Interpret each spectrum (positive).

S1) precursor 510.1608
main peaks, 10-100%	288.0863 [C15H14NO5+] 316.0813 [C16H14NO6+ loss of C7H14O6] 450.1392 [C21H24NO10+ loss of C2H4O2] 478.1347 [C22H24NO11+ loss of CH4O]
other peaks, 0-10%	348.1070 [C17H18NO7+ loss of C6H10O5]
ID: Formula only (level 4): ion C23H28NO12+; adduct uncertain. RT = 4.5 min

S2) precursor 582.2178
main peaks, 10-100%	222.0762 [C11H12NO4+] 234.0758 [C12H12NO4+] 300.1230 [C17H18NO4+] 326.1021 [C18H16NO5+] 372.1441 [C20H22NO6+] 384.1438 [C21H22NO6+ loss of C6H14O7] 402.1540 [C21H24NO7+ loss of C6H12O6] 534.1973 [C26H32NO11+ loss of CH4O2] 546.1970 [C27H32NO11+ loss of 2 H2O]
other peaks, 0-10%	167.0703 [C9H11O3+] 366.1345 373.1292 [C20H21O7+] 396.1292 [C18H22NO9+ loss of C9H14O4] 462.1770 [C23H28NO9+ loss of C4H8O4]
ID: Ion formula C27H36NO13+; adduct and structure open. RT = 4.5 min

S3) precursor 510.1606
main peaks, 10-100%	288.0862 [C15H14NO5+] 316.0812 [C16H14NO6+ loss of C7H14O6] 348.1076 [C17H18NO7+ loss of C6H10O5] 450.1392 [C21H24NO10+ loss of C2H4O2] 478.1340 [C22H24NO11+ loss of CH4O]
other peaks, 0-10%	216.0653 [C12H10NO3+] 510.1608 [C23H28NO12+ precursor]
ID: The ion is best explained as C23H28NO12+. RT = 4.5 min

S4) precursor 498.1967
main peaks, 10-100%	304.1176 [C16H18NO5+ loss of C7H14O6] 318.1330 [C17H20NO5+ loss of C6H12O6] 336.1436 [C17H22NO6+ loss of C6H10O5]
other peaks, 0-10%	264.0871 [C13H14NO5+] 316.1176 [C17H18NO5+ loss of C6H14O6] 317.1212 480.1767
ID: Ion C23H32NO11+, likely [M+H]+ of C23H31NO11; structure open. RT = 4.6 min

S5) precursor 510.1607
main peaks, 10-100%	288.0863 [C15H14NO5+] 316.0813 [C16H14NO6+ loss of C7H14O6] 348.1077 [C17H18NO7+ loss of C6H10O5] 450.1393 [C21H24NO10+ loss of C2H4O2] 478.1341 [C22H24NO11+ loss of CH4O]
other peaks, 0-10%	510.1602 [C23H28NO12+ precursor]
ID: The ion is best explained as C23H28NO12+. RT = 4.6 min

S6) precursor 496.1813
main peaks, 10-100%	316.1176 [C17H18NO5+ loss of C6H12O6] 334.1280 [C17H20NO6+ loss of C6H10O5] 478.1704 [C23H28NO10+ loss of H2O]
other peaks, 0-10%	262.0708 [C13H12NO5+] 496.1809 [C23H30NO11+ precursor]
ID: Ion formula C23H30NO11+; adduct and structure open. RT = 4.6 min

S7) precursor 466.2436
main peaks, 10-100%	286.1797 [C18H24NO2+ loss of C6H12O6] 304.1903 [C18H26NO3+ loss of C6H10O5] 466.2430 [C24H36NO8+ precursor]
other peaks, 0-10%	304.0538
ID: Ion formula C24H36NO8+; adduct and structure open. RT = 4.6 min

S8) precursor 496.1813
main peaks, 10-100%	316.1175 [C17H18NO5+ loss of C6H12O6] 334.1280 [C17H20NO6+ loss of C6H10O5] 478.1704 [C23H28NO10+ loss of H2O]
other peaks, 0-10%	262.0707 [C13H12NO5+] 496.1813 [C23H30NO11+ precursor]
ID: Ion formula C23H30NO11+; adduct and structure open. RT = 4.6 min

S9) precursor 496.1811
main peaks, 10-100%	316.1176 [C17H18NO5+ loss of C6H12O6] 334.1281 [C17H20NO6+ loss of C6H10O5] 478.1705 [C23H28NO10+ loss of H2O]
other peaks, 0-10%	262.0710 [C13H12NO5+] 496.1816 [C23H30NO11+ precursor]
ID: Ion formula C23H30NO11+; adduct and structure open. RT = 4.6 min

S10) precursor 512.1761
main peaks, 10-100%	274.0706 [C14H12NO5+] 278.0656 [C13H12NO6+] 290.1020 [C15H16NO5+] 304.1177 [C16H18NO5+] 332.1122 [C17H18NO6+ loss of C6H12O6] 350.1231 [C17H20NO7+ loss of C6H10O5] 512.1760 [C23H30NO12+ precursor]
other peaks, 0-10%	292.0824 [C14H14NO6+] 318.0964 [C16H16NO6+ loss of C7H14O6] 332.1492 [C18H22NO5+ loss of C5H8O7]
ID: Ion formula C23H30NO12+; adduct and structure open. RT = 4.6 min

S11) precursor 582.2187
main peaks, 10-100%	234.0758 [C12H12NO4+] 300.1227 [C17H18NO4+] 302.1019 [C16H16NO5+] 316.1174 [C17H18NO5+] 326.1023 [C18H16NO5+] 372.1439 [C20H22NO6+] 384.1437 [C21H22NO6+ loss of C6H14O7] 534.1970 [C26H32NO11+ loss of CH4O2] 546.1963 [C27H32NO11+ loss of 2 H2O]
other peaks, 0-10%	222.0763 [C11H12NO4+] 288.1237 [C16H18NO4+] 366.1335 396.1276 [C18H22NO9+ loss of C9H14O4] 402.1538 [C21H24NO7+ loss of C6H12O6] 420.1652 [C21H26NO8+ loss of C6H10O5] 564.2075 [C27H34NO12+ loss of H2O]
ID: Ion formula C27H36NO13+; adduct and structure open. RT = 4.6 min

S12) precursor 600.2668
main peaks, 10-100%	167.0702 [C9H11O3+] 193.0859 [C11H13O3+] 211.0963 [C11H15O4+] 234.0756 [C12H12NO4+]
other peaks, 0-10%	161.0596 [C10H9O2+] 288.1231 [C16H18NO4+] 372.1443 384.1441
ID: Ion C28H42NO13+, likely [M+NH4]+ of C28H38O13; structure open. RT = 4.6 min.
Structure candidates for C28H38O13 [M+NH4]+, most likely first: COc1cc(C=CCO)cc(OC)c1OC(CO)Cc1cc(OC)c(OC2OC(CO)C(O)C(O)C2O)c(OC)c1 (in silico), p=0.07 | COc1cc(CC(COC2OC(CO)C(O)C(O)C2O)Oc2c(OC)cc(C=CCO)cc2OC)cc(OC)c1O (in silico), p=0.04 | not listed, p=0.89

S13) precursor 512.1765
main peaks, 10-100%	274.0707 [C14H12NO5+] 278.0657 [C13H12NO6+] 290.1020 [C15H16NO5+] 304.1175 [C16H18NO5+] 332.1129 [C17H18NO6+ loss of C6H12O6] 512.1760 [C23H30NO12+ precursor]
other peaks, 0-10%	260.0543 292.0811 [C14H14NO6+] 332.1493 350.1236 [C17H20NO7+ loss of C6H10O5]
ID: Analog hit: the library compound | CC(C)(O)C1Oc2cc3oc(=O)ccc3cc2C1OC1OC(CO)C(O)C(O)C1O | [M+H]+ | delta +87.0320 | +C3H5NO2. Ion C23H30NO12+, neutral C23H29NO12. The scaffold is a hypothesis. RT = 4.6 min

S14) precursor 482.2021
main peaks, 10-100%	248.0550 [C12H10NO5+] 302.1016 [C16H16NO5+ loss of C7H16O5] 302.1376 [C17H20NO4+ loss of C6H12O6] 320.1115 [C16H18NO6+ loss of C7H14O4] 320.1484 [C17H22NO5+ loss of C6H10O5] 464.1914 [C23H30NO9+ loss of H2O]
other peaks, 0-10%	244.0602 [C13H10NO4+] 260.0914 [C14H14NO4+] 274.1071 [C15H16NO4+]
ID: Ion formula C23H32NO10+; adduct and structure open. RT = 4.7 min

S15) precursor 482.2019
main peaks, 10-100%	302.1020 [C16H16NO5+ loss of C7H16O5] 302.1378 [C17H20NO4+ loss of C6H12O6] 320.1116 [C16H18NO6+ loss of C7H14O4] 320.1487 [C17H22NO5+ loss of C6H10O5] 464.1920 [C23H30NO9+ loss of H2O]
other peaks, 0-10%	248.0914 [C13H14NO4+]
ID: Ion formula C23H32NO10+; adduct and structure open. RT = 4.7 min

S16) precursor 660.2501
main peaks, 10-100%	276.1235 [C15H18NO4+] 304.1178 [C16H18NO5+] 336.1437 [C17H22NO6+] 466.1705 [C22H28NO10+ loss of C7H14O6] 498.1973 [C23H32NO11+ loss of C6H10O5]
other peaks, 0-10%	660.2416
ID: Precursor ion composition C29H42NO16+; no structure assigned. RT = 4.7 min

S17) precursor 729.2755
main peaks, 10-100%	153.0546 [C8H9O3+] 167.0704 [C9H11O3+] 177.0544 [C10H9O3+] 307.0962 [C19H15O4+] 339.1223 [C20H19O5+] 341.1395 [C20H21O5+] 351.1226 [C21H19O5+]
other peaks, 0-10%	111.0443 [C6H7O2+] 161.0596 [C10H9O2+] 175.0751 [C11H11O2+] 179.0701 [C10H11O3+] 187.0757 [C12H11O2+] 191.0706 [C11H11O3+] 216.0773 229.0856 [C14H13O3+] 251.1066 [C17H15O2+] 281.1169 [C18H17O3+] 309.1125 [C19H17O4+] 319.0964 [C20H15O4+] 323.1272 [C20H19O4+] 353.1375 [C21H21O5+]
ID: Ion formula C37H45O15+; adduct and structure open. RT = 4.7 min

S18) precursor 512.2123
main peaks, 10-100%	332.1487 [C18H22NO5+ loss of C6H12O6] 350.1595 [C18H24NO6+ loss of C6H10O5] 494.2016 [C24H32NO10+ loss of H2O]
other peaks, 0-10%	278.1020 [C14H16NO5+] 512.2143 [C24H34NO11+ precursor]
ID: Ion formula C24H34NO11+; adduct and structure open. RT = 4.7 min

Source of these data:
Sample origin: Ptelea trifoliata
MS platform: Orbitrap Fusion
Sample: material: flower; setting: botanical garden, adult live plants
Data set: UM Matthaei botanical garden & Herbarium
Tags: Plant peptides
Accession: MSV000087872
